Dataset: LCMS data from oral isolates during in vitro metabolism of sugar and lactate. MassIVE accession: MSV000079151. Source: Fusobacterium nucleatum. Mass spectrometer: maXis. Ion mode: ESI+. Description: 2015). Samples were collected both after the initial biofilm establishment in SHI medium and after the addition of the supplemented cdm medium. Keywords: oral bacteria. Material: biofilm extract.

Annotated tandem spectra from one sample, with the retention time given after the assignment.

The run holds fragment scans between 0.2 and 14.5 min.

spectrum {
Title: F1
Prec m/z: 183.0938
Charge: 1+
115.0548, 13 <C9H7+>; 116.0573, 3; 140.0477, 2 <C10H6N+>; 141.9570, 1; 142.0647, 6 <C10H8N+>;
156.0788, 1 <C11H10N+>; 167.0620, 2 <C11H7N2+>; 168.0676, 7; 181.0776, 1; 183.0917, 100 <precursor>
}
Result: The ion is C12H11N2+. Retention 3.4 min.

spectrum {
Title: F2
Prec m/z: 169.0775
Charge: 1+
110.9763, 4; 115.0554, 12 <C9H7+>; 116.0565, 2; 117.0524, 2; 141.0570, 8;
142.0639, 4 <C10H8N+>; 143.0709, 2; 146.9653, 2; 167.0588, 3; 169.0754, 100 <precursor>
}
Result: Ion C11H9N2+, likely [M+H]+ of C11H8N2; structure open. Retention 3.0 min.

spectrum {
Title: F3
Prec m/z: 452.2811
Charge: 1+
195.2109, 8 <C14H27+>; 216.0604, 9 <C5H15NO6P+>; 281.2632, 7; 311.2572, 100 <C19H35O3+>; 312.2616, 15;
391.2230, 28 <C19H36O6P+>; 392.2221, 9 <C18H35NO6P+>; 434.2686, 22 <C21H41NO6P+>; 436.2737, 8; 452.2766, 37 <precursor>
}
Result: Lipid: LPE 16:1 (C21H42NO7P, [M+H]+). Retention 8.4 min.

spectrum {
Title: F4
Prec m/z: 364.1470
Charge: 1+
202.9552, 11; 219.0918, 62 <C15H11N2+>; 220.0911, 11; 247.0848, 100 <C16H11N2O+>; 248.0918, 24;
265.0601, 9; 321.0855, 9; 334.1302, 10 <C23H16N3+>; 336.1491, 56 <C23H18N3+>; 337.1523, 33
}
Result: Ion C24H18N3O+, likely [M+H]+ of C24H17N3O; structure open. Likely class: Indoles and derivatives. Retention 7.8 min.
Possible structures for C24H17N3O [M+H]+ (probability): Trisindoline, O=C1Nc2ccccc2C1(c1c[nH]c2ccccc12)c1c[nH]c2ccccc12, p=30% | 3,3-bis(1H-indol-2-yl)-1H-indol-2-one, O=C1Nc2ccccc2C1(c1cc2ccccc2[nH]1)c1cc2ccccc2[nH]1, p=10% | O=C1Nc2ccccc2C1(c1cc2ccccc2[nH]1)c1c[nH]c2ccccc12 (in silico), p=3% | none of these, p=57%

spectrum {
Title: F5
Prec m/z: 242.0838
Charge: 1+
144.0798, 6 <C10H10N+>; 147.1272, 7; 154.0627, 9; 167.0733, 17; 168.0761, 21;
182.0571, 17; 183.0655, 9; 196.0769, 15 <C13H10NO+>; 224.0709, 100 <C14H10NO2+>; 225.0730, 18
}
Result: Ion C14H12NO3+, likely [M+H]+ of C14H11NO3; structure open. Retention 5.3 min.

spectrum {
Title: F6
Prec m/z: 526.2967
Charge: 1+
129.0566, 16; 293.2344, 15; 311.2457, 15; 319.0310, 15; 349.1353, 14;
385.2728, 100 <C25H37O3+>; 386.2799, 24 <C21H41NO3P+>; 481.2276, 25; 508.2812, 43 <C27H43NO6P+>; 524.2698, 75
}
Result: lysophosphatidylethanolamine; LPE 22:6; C27H44NO7P; [M+H]+. The chain is known only by its carbons and double bonds. Retention 8.8 min.

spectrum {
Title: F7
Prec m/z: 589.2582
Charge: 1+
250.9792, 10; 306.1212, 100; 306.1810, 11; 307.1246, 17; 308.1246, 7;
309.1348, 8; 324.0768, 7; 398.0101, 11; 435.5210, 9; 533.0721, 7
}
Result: cyclo(L-Trp-L-Pro), O=C1NC(Cc2c[nH]c3ccccc23)C(=O)N2CCCC12 or a close isomer (C16H17N3O2, [2M+Na]+). Likely class: Carboxylic acids and derivatives. Another ion of the same compound would help confirm this. Retention 4.0 min.
